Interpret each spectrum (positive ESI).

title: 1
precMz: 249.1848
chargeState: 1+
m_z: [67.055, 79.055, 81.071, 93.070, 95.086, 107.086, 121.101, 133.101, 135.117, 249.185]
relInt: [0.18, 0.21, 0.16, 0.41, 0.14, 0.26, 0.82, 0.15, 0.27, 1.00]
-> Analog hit: FA 18:3;O | [M+H-H2O]+ | delta -28.0313 | -C2H4. That gives C16H25O2+. Treat the relationship as a lead only. Elutes at 3.9 min.
Annotated peaks: m/z 249.185 C16H25O2+ (precursor); m/z 135.117 C10H15+; m/z 133.101 C10H13+; m/z 121.101 C9H13+; m/z 107.086 C8H11+; m/z 95.086 C7H11+; m/z 93.070 C7H9+; m/z 81.071 C6H9+; m/z 79.055 C6H7+; m/z 67.055 C5H7+

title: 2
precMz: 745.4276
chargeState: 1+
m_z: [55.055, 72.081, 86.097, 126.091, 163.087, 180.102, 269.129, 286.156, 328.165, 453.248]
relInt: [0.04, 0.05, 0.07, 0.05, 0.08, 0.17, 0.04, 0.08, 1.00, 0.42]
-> No annotation. Elutes at 3.9 min.

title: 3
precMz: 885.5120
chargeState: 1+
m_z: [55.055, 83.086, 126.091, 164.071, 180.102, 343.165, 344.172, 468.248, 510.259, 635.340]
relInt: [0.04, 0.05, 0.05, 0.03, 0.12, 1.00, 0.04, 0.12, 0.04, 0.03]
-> Unassigned. Elutes at 3.8 min.

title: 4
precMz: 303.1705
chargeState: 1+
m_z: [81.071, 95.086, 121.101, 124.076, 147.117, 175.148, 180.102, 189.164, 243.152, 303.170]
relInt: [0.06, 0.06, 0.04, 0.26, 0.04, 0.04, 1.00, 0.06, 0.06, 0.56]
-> The ion is C17H23N2O3+. Elutes at 4.2 min.
Annotated peaks: m/z 303.170 C17H23N2O3+ (precursor); m/z 189.164 C14H21+; m/z 180.102 C10H14NO2+; m/z 175.148 C13H19+; m/z 147.117 C11H15+; m/z 124.076 C7H10NO+; m/z 121.101 C9H13+; m/z 95.086 C7H11+; m/z 81.071 C6H9+

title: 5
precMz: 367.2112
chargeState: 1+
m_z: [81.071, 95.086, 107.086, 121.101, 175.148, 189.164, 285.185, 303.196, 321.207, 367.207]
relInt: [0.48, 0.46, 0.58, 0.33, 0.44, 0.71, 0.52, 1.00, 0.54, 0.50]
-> No annotation. Elutes at 4.1 min.

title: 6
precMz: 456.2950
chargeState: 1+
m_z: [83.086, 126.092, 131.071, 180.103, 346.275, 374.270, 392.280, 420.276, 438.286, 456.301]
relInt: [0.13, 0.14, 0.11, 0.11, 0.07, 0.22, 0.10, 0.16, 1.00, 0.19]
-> Best ion formula, uncertain: C24H42NO7+. Elutes at 3.8 min.
Annotated peaks: m/z 456.301 C24H42NO7+ (precursor); m/z 438.286 C24H40NO6+ (loss of H2O); m/z 420.276 C24H38NO5+ (loss of 2 H2O); m/z 392.280 C23H38NO4+ (loss of CH2O2 + H2O); m/z 374.270 C23H36NO3+ (loss of CH6O4); m/z 346.275 C22H36NO2+; m/z 180.103 C10H14NO2+; m/z 131.071 C6H11O3+; m/z 126.092 C7H12NO+; m/z 83.086 C6H11+

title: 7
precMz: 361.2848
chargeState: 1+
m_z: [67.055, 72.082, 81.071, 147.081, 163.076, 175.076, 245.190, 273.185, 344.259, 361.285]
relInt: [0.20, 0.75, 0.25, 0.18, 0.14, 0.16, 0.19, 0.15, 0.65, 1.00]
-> The ion is C22H37N2O2+. Elutes at 3.9 min.
Annotated peaks: m/z 361.285 C22H37N2O2+ (precursor); m/z 344.259 C22H34NO2+ (loss of NH3); m/z 273.185 C18H25O2+ (loss of C4H12N2); m/z 245.190 C17H25O+; m/z 175.076 C11H11O2+; m/z 163.076 C10H11O2+; m/z 147.081 C10H11O+; m/z 81.071 C6H9+; m/z 72.082 C4H10N+; m/z 67.055 C5H7+

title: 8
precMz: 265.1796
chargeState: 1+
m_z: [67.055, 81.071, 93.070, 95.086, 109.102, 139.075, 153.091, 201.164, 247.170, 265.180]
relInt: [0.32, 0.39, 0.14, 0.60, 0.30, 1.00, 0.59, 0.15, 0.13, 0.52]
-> The ion is C16H25O3+. Elutes at 4.0 min.
Annotated peaks: m/z 265.180 C16H25O3+ (precursor); m/z 247.170 C16H23O2+ (loss of H2O); m/z 201.164 C15H21+ (loss of CH2O2 + H2O); m/z 153.091 C9H13O2+; m/z 139.075 C8H11O2+; m/z 109.102 C8H13+; m/z 95.086 C7H11+; m/z 93.070 C7H9+; m/z 81.071 C6H9+; m/z 67.055 C5H7+

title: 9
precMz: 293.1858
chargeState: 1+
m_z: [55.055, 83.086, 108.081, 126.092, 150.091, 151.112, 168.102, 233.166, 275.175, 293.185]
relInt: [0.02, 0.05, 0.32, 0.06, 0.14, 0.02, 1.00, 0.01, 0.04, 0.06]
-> The ion is C16H25N2O3+. Elutes at 4.0 min.
Annotated peaks: m/z 293.185 C16H25N2O3+ (precursor); m/z 168.102 C9H14NO2+; m/z 150.091 C9H12NO+; m/z 126.092 C7H12NO+; m/z 108.081 C7H10N+; m/z 83.086 C6H11+

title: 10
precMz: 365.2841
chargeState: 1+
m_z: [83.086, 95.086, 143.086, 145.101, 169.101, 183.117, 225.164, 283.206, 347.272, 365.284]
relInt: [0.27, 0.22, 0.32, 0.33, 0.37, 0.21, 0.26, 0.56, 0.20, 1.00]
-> The ion is C26H37O+. Elutes at 3.9 min.
Annotated peaks: m/z 365.284 C26H37O+ (precursor); m/z 283.206 C20H27O+ (loss of C6H10); m/z 225.164 C17H21+; m/z 183.117 C14H15+; m/z 169.101 C13H13+; m/z 145.101 C11H13+; m/z 143.086 C11H11+; m/z 95.086 C7H11+; m/z 83.086 C6H11+

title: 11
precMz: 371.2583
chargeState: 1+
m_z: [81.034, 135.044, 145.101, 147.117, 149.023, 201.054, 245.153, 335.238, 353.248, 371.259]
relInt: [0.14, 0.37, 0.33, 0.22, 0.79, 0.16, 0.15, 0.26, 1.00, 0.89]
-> The ion is C24H35O3+. Class: Steroids and steroid derivatives. May be an in-source fragment. Elutes at 4.1 min.
Annotated peaks: m/z 371.259 C24H35O3+ (precursor); m/z 353.248 C24H33O2+ (loss of H2O); m/z 335.238 C24H31O+ (loss of 2 H2O); m/z 201.054 C12H9O3+; m/z 149.023 C8H5O3+; m/z 147.117 C11H15+; m/z 145.101 C11H13+; m/z 135.044 C8H7O2+; m/z 81.034 C5H5O+

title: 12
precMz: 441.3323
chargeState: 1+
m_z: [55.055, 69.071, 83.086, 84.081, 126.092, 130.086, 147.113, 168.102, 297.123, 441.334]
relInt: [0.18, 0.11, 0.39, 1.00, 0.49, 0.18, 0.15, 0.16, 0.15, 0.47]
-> Likely formula C24H44N2O5 ([M+H]+, ion C24H45N2O5+). Class: Carboxylic acids and derivatives. Elutes at 4.1 min.
Annotated peaks: m/z 441.334 C24H45N2O5+ (precursor); m/z 168.102 C9H14NO2+; m/z 147.113 C6H15N2O2+; m/z 130.086 C6H12NO2+; m/z 126.092 C7H12NO+; m/z 84.081 C5H10N+; m/z 83.086 C6H11+; m/z 69.071 C5H9+; m/z 55.055 C4H7+

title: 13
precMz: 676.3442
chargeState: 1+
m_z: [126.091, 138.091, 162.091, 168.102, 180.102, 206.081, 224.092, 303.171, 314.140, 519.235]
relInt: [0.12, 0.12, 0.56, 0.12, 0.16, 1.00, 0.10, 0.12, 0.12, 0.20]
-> No confident match or formula. Elutes at 3.8 min.

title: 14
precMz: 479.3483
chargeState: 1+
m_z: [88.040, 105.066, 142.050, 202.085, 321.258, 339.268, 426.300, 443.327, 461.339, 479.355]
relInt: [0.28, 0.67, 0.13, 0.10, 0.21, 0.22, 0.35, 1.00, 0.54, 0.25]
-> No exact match. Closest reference: Asn-UDCA, CC(CCC(=O)NC(CC(N)=O)C(=O)O)C1CCC2C3C(O)CC4CC(O)CCC4(C)C3CCC12C ([M+H]+ 507.3429), shifted by -27.9949 (-CO). Likely C27H46N2O5, observed as [M+H]+. Treat the relationship as a lead only. Elutes at 3.9 min.
Annotated peaks: m/z 461.339 C27H45N2O4+ (loss of H2O); m/z 443.327 C27H43N2O3+ (loss of 2 H2O); m/z 426.300 C27H40NO3+ (loss of 2 H2O + NH3); m/z 339.268 C24H35O+; m/z 321.258 C24H33+; m/z 105.066 C3H9N2O2+; m/z 88.040 C3H6NO2+

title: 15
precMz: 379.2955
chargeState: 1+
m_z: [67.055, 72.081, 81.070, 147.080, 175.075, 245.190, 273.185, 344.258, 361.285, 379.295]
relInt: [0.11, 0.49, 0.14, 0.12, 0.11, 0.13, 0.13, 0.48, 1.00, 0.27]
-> Likely formula C22H38N2O3 ([M+H]+, ion C22H39N2O3+). Elutes at 3.9 min.
Annotated peaks: m/z 379.295 C22H39N2O3+ (precursor); m/z 361.285 C22H37N2O2+ (loss of H2O); m/z 344.258 C22H34NO2+ (loss of H2O + NH3); m/z 245.190 C17H25O+; m/z 175.075 C11H11O2+; m/z 147.080 C10H11O+; m/z 81.070 C6H9+; m/z 72.081 C4H10N+; m/z 67.055 C5H7+

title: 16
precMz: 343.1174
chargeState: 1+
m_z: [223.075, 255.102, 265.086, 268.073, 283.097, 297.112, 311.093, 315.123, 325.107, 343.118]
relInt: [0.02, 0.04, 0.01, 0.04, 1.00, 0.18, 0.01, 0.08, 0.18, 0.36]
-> The ion is C19H19O6+. Elutes at 4.0 min.
Annotated peaks: m/z 343.118 C19H19O6+ (precursor); m/z 325.107 C19H17O5+ (loss of H2O); m/z 315.123 C18H19O5+ (loss of CO); m/z 297.112 C18H17O4+ (loss of CH2O2); m/z 283.097 C17H15O4+ (loss of C2H4O2)

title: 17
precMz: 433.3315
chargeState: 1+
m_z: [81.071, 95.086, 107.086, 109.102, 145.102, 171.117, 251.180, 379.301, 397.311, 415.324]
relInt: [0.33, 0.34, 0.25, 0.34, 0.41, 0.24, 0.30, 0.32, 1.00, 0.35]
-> The ion is C27H45O4+. Class: Steroids and steroid derivatives. Elutes at 4.1 min.
Annotated peaks: m/z 397.311 C27H41O2+ (loss of 2 H2O); m/z 379.301 C27H39O+ (loss of 3 H2O); m/z 171.117 C13H15+; m/z 145.102 C11H13+; m/z 109.102 C8H13+; m/z 107.086 C8H11+; m/z 95.086 C7H11+; m/z 81.071 C6H9+

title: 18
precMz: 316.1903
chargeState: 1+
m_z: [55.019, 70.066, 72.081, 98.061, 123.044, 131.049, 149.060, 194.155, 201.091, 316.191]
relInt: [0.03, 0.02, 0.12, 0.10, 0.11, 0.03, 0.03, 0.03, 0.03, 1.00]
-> The ion is C19H26NO3+. Elutes at 4.2 min.
Annotated peaks: m/z 316.191 C19H26NO3+ (precursor); m/z 201.091 C13H13O2+; m/z 194.155 C12H20NO+; m/z 149.060 C9H9O2+; m/z 131.049 C9H7O+; m/z 123.044 C7H7O2+; m/z 98.061 C5H8NO+; m/z 72.081 C4H10N+; m/z 70.066 C4H8N+; m/z 55.019 C3H3O+
Chance of each structure for C19H25NO3 [M+H]+: O=C(C=CC=CCCCCc1ccc(O)c(O)c1)N1CCCC1 (in silico), p=0.18; not listed, p=0.82

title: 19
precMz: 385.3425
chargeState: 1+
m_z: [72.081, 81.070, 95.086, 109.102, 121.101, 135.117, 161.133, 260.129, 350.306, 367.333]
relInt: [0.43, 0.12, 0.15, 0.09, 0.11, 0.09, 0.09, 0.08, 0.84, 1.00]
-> Likely formula C22H44N2O3 ([M+H]+, ion C22H45N2O3+). Elutes at 4.2 min.
Annotated peaks: m/z 367.333 C22H43N2O2+ (loss of H2O); m/z 350.306 C22H40NO2+ (loss of H2O + NH3); m/z 161.133 C12H17+; m/z 135.117 C10H15+; m/z 121.101 C9H13+; m/z 109.102 C8H13+; m/z 95.086 C7H11+; m/z 81.070 C6H9+; m/z 72.081 C4H10N+

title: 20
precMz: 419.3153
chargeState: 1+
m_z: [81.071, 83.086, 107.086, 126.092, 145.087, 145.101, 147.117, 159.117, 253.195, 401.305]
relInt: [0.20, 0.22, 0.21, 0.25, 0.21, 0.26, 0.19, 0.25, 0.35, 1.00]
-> The ion is C26H43O4+. Class: Steroids and steroid derivatives. Elutes at 3.8 min.
Annotated peaks: m/z 401.305 C26H41O3+ (loss of H2O); m/z 159.117 C12H15+; m/z 147.117 C11H15+; m/z 145.101 C11H13+; m/z 145.087 C7H13O3+; m/z 107.086 C8H11+; m/z 83.086 C6H11+; m/z 81.071 C6H9+
Chance of each structure for C26H46O6 [M+H-2H2O]+: 27-Norcholestanehexol, CC(CCC(O)C(O)CO)C1CCC2C3C(O)CC4CC(O)CCC4(C)C3CC(O)C12C, p=0.11; not listed, p=0.89

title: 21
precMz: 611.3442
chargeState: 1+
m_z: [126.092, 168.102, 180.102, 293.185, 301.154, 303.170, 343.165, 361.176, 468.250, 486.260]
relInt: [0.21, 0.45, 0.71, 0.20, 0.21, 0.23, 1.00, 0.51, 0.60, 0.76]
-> Likely formula C33H46N4O7 ([M+H]+, ion C33H47N4O7+). Elutes at 4.1 min.
Annotated peaks: m/z 486.260 C26H36N3O6+; m/z 468.250 C26H34N3O5+; m/z 361.176 C19H25N2O5+; m/z 343.165 C19H23N2O4+; m/z 303.170 C17H23N2O3+; m/z 301.154 C17H21N2O3+; m/z 180.102 C10H14NO2+; m/z 168.102 C9H14NO2+; m/z 126.092 C7H12NO+

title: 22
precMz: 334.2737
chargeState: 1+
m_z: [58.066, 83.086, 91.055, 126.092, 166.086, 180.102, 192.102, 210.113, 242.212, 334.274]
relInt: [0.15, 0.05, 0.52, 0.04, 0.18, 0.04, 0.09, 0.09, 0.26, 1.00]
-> Likely formula C21H36NO2 ([M]+, ion C21H36NO2+). Class: Benzene and substituted derivatives. Elutes at 3.9 min.
Annotated peaks: m/z 334.274 C21H36NO2+ (precursor); m/z 242.212 C14H28NO2+ (loss of C7H8); m/z 192.102 C11H14NO2+; m/z 180.102 C10H14NO2+; m/z 166.086 C9H12NO2+; m/z 126.092 C7H12NO+; m/z 91.055 C7H7+; m/z 83.086 C6H11+; m/z 58.066 C3H8N+
Chance of each structure for C21H36NO2 [M]+: C[N+](C)(CCCCCCCCCCCC(=O)O)Cc1ccccc1 (in silico), p=0.18; not listed, p=0.82

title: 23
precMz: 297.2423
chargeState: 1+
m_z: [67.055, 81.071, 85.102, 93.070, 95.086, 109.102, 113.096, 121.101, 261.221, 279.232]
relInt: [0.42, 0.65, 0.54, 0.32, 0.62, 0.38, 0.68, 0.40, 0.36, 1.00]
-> The ion is C18H33O3+. Elutes at 4.0 min.
Annotated peaks: m/z 279.232 C18H31O2+ (loss of H2O); m/z 261.221 C18H29O+ (loss of 2 H2O); m/z 121.101 C9H13+; m/z 113.096 C7H13O+; m/z 109.102 C8H13+; m/z 95.086 C7H11+; m/z 93.070 C7H9+; m/z 85.102 C6H13+; m/z 81.071 C6H9+; m/z 67.055 C5H7+

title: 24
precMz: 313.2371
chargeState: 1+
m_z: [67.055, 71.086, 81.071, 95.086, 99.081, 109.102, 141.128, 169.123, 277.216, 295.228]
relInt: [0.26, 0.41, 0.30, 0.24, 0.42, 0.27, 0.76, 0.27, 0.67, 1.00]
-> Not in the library, but it fragments like FA 18:2;O offset by +15.9949 = +O. So [M+H]+ of C18H32O4. The scaffold is a hypothesis. Elutes at 4.1 min.
Annotated peaks: m/z 295.228 C18H31O3+ (loss of H2O); m/z 277.216 C18H29O2+ (loss of 2 H2O); m/z 169.123 C10H17O2+; m/z 109.102 C8H13+; m/z 99.081 C6H11O+; m/z 95.086 C7H11+; m/z 81.071 C6H9+; m/z 71.086 C5H11+; m/z 67.055 C5H7+

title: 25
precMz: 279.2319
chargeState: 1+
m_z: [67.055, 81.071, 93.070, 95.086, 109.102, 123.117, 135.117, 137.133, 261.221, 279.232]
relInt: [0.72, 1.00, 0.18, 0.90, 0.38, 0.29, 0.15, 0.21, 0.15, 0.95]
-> The ion is C18H31O2+. Class: Fatty Acyls. Elutes at 4.0 min.
Annotated peaks: m/z 279.232 C18H31O2+ (precursor); m/z 261.221 C18H29O+ (loss of H2O); m/z 137.133 C10H17+; m/z 135.117 C10H15+; m/z 123.117 C9H15+; m/z 109.102 C8H13+; m/z 95.086 C7H11+; m/z 93.070 C7H9+; m/z 81.071 C6H9+; m/z 67.055 C5H7+

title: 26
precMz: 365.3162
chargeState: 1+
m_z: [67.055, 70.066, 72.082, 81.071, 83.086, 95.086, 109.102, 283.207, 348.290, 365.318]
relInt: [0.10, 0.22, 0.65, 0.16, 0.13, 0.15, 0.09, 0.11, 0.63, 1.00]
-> The ion is C22H41N2O2+. Elutes at 4.0 min.
Annotated peaks: m/z 365.318 C22H41N2O2+ (precursor); m/z 348.290 C22H38NO2+ (loss of NH3); m/z 109.102 C8H13+; m/z 95.086 C7H11+; m/z 83.086 C6H11+; m/z 81.071 C6H9+; m/z 72.082 C4H10N+; m/z 70.066 C4H8N+; m/z 67.055 C5H7+

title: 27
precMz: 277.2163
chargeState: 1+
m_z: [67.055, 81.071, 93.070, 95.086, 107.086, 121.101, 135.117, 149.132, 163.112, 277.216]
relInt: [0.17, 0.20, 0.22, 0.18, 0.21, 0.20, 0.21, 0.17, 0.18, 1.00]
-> The ion is C18H29O2+. Elutes at 4.2 min.
Annotated peaks: m/z 277.216 C18H29O2+ (precursor); m/z 163.112 C11H15O+; m/z 149.132 C11H17+; m/z 135.117 C10H15+; m/z 121.101 C9H13+; m/z 107.086 C8H11+; m/z 95.086 C7H11+; m/z 93.070 C7H9+; m/z 81.071 C6H9+; m/z 67.055 C5H7+

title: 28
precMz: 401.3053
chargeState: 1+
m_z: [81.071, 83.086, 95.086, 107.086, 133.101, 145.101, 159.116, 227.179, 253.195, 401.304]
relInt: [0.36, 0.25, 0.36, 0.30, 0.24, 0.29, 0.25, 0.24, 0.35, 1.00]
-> The ion is C26H41O3+. Class: Steroids and steroid derivatives. Elutes at 3.8 min.
Annotated peaks: m/z 401.304 C26H41O3+ (precursor); m/z 253.195 C19H25+; m/z 227.179 C17H23+; m/z 159.116 C12H15+; m/z 145.101 C11H13+; m/z 133.101 C10H13+; m/z 107.086 C8H11+; m/z 95.086 C7H11+; m/z 83.086 C6H11+; m/z 81.071 C6H9+
Chance of each structure: Inecalcitol, CC(CC#CC(C)(C)O)C1CCC2C(=CC=C3CC(O)CC(O)C3)CCCC21C as [M+H]+, p=0.18; Dihomocholic acid, CC(CCCCC(=O)O)C1CCC2C3C(O)CC4CC(O)CCC4(C)C3CC(O)C12C as [M+H-2H2O]+, p=0.05; Dihomoavicholic acid, CC(CCCCC(=O)O)C1C(O)CC2C3C(O)CC4CC(O)CCC4(C)C3CCC21C as [M+H-2H2O]+, p=0.03; not listed, p=0.74

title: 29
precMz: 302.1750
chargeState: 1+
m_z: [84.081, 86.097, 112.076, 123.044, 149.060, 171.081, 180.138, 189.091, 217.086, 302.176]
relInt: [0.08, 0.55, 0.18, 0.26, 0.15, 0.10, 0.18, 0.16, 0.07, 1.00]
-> Likely formula C18H23NO3 ([M+H]+, ion C18H24NO3+). Elutes at 3.9 min.
Annotated peaks: m/z 302.176 C18H24NO3+ (precursor); m/z 217.086 C13H13O3+ (loss of C5H11N); m/z 189.091 C12H13O2+; m/z 180.138 C11H18NO+; m/z 171.081 C12H11O+; m/z 149.060 C9H9O2+; m/z 123.044 C7H7O2+; m/z 112.076 C6H10NO+; m/z 86.097 C5H12N+; m/z 84.081 C5H10N+
Chance of each structure for C18H23NO3 [M+H]+: O=C(C=CC=CCCc1ccc(O)c(O)c1)N1CCCCC1 (in silico), p=0.22; not listed, p=0.78

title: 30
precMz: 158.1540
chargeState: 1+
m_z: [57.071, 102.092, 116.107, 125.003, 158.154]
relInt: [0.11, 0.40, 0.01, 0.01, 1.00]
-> Likely formula C9H19NO ([M+H]+, ion C9H20NO+). Elutes at 4.1 min.
Annotated peaks: m/z 158.154 C9H20NO+ (precursor); m/z 102.092 C5H12NO+ (loss of C4H8); m/z 57.071 C4H9+

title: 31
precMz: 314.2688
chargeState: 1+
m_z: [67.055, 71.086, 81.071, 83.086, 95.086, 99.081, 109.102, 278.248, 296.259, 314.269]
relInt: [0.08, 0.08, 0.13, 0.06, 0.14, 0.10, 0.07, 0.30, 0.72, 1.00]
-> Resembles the [M+H]+ spectrum of FA 18:2;O (m/z 297.2424); the precursor differs by +H3N. Ion formula C18H36NO3+. Treat the relationship as a lead only. Elutes at 3.9 min.
Annotated peaks: m/z 314.269 C18H36NO3+ (precursor); m/z 296.259 C18H34NO2+ (loss of H2O); m/z 278.248 C18H32NO+ (loss of 2 H2O); m/z 109.102 C8H13+; m/z 99.081 C6H11O+; m/z 95.086 C7H11+; m/z 83.086 C6H11+; m/z 81.071 C6H9+

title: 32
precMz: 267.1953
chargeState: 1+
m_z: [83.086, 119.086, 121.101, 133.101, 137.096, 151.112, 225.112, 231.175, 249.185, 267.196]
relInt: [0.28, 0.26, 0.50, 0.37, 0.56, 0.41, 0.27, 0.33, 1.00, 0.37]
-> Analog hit: FA 18:2;O3 | [M+H-2H2O]+ | delta -26.0157 | -C2H2. That gives C16H27O3+. The link is tentative. Elutes at 3.9 min.
Annotated peaks: m/z 267.196 C16H27O3+ (precursor); m/z 249.185 C16H25O2+ (loss of H2O); m/z 231.175 C16H23O+ (loss of 2 H2O); m/z 151.112 C10H15O+; m/z 137.096 C9H13O+; m/z 133.101 C10H13+; m/z 121.101 C9H13+; m/z 119.086 C9H11+; m/z 83.086 C6H11+

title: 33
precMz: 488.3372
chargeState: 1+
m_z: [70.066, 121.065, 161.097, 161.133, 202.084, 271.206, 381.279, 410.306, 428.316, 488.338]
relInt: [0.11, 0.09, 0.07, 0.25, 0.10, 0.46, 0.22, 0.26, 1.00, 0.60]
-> The ion is C29H46NO5+. Class: Steroids and steroid derivatives. Elutes at 4.0 min.
Annotated peaks: m/z 488.338 C29H46NO5+ (precursor); m/z 428.316 C27H42NO3+ (loss of C2H4O2); m/z 410.306 C27H40NO2+ (loss of C2H6O3); m/z 381.279 C26H37O2+; m/z 271.206 C19H27O+; m/z 161.133 C12H17+; m/z 161.097 C11H13O+; m/z 121.065 C8H9O+; m/z 70.066 C4H8N+

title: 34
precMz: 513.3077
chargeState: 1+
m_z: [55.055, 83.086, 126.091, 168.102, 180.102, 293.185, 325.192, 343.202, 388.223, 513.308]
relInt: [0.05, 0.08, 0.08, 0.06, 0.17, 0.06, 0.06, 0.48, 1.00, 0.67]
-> The ion is C28H41N4O5+. Elutes at 4.0 min.
Annotated peaks: m/z 513.308 C28H41N4O5+ (precursor); m/z 388.223 C21H30N3O4+; m/z 343.202 C20H27N2O3+; m/z 325.192 C20H25N2O2+; m/z 180.102 C10H14NO2+; m/z 168.102 C9H14NO2+; m/z 126.091 C7H12NO+; m/z 83.086 C6H11+; m/z 55.055 C4H7+

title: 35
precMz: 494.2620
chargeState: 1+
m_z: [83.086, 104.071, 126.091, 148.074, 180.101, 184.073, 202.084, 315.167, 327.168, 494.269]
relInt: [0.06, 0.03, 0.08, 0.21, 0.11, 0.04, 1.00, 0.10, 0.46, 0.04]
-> Unknown. Elutes at 3.9 min.

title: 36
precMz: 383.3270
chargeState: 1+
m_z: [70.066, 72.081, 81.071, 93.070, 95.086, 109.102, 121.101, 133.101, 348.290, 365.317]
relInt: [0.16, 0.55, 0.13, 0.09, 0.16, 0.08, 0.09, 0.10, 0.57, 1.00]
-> Likely formula C22H42N2O3 ([M+H]+, ion C22H43N2O3+). Elutes at 4.0 min.
Annotated peaks: m/z 365.317 C22H41N2O2+ (loss of H2O); m/z 348.290 C22H38NO2+ (loss of H2O + NH3); m/z 133.101 C10H13+; m/z 121.101 C9H13+; m/z 109.102 C8H13+; m/z 95.086 C7H11+; m/z 93.070 C7H9+; m/z 81.071 C6H9+; m/z 72.081 C4H10N+; m/z 70.066 C4H8N+

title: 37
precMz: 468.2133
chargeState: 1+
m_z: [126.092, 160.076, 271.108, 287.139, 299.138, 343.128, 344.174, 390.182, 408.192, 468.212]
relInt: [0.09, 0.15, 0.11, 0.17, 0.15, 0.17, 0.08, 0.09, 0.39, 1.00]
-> Likely formula C25H29N3O6 ([M+H]+, ion C25H30N3O6+). Class: Tetrapyrroles and derivatives. Elutes at 3.9 min.
Annotated peaks: m/z 468.212 C25H30N3O6+ (precursor); m/z 408.192 C23H26N3O4+ (loss of C2H4O2); m/z 390.182 C23H24N3O3+ (loss of C2H6O3); m/z 344.174 C19H24N2O4+•; m/z 343.128 C18H19N2O5+; m/z 299.138 C14H21NO6+•; m/z 287.139 C16H19N2O3+; m/z 271.108 C15H15N2O3+; m/z 160.076 C10H10NO+; m/z 126.092 C7H12NO+

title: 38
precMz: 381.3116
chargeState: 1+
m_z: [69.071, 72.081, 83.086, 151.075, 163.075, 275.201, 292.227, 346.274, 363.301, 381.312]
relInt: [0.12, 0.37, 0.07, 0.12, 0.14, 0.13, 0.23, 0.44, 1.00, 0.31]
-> The ion is C22H41N2O3+. Elutes at 4.1 min.
Annotated peaks: m/z 381.312 C22H41N2O3+ (precursor); m/z 363.301 C22H39N2O2+ (loss of H2O); m/z 346.274 C22H36NO2+ (loss of H2O + NH3); m/z 292.227 C18H30NO2+ (loss of C4H11NO); m/z 163.075 C10H11O2+; m/z 151.075 C9H11O2+; m/z 83.086 C6H11+; m/z 72.081 C4H10N+; m/z 69.071 C5H9+

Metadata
Species: Homo sapiens
Instrument: Q Exactive
Material: feces
Time: visit T1
Clinical group: rheumatoid arthritis
Method: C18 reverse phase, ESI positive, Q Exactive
Treatment: anti-inflammatory diet
Extract: methanol-water (1:1)
Project: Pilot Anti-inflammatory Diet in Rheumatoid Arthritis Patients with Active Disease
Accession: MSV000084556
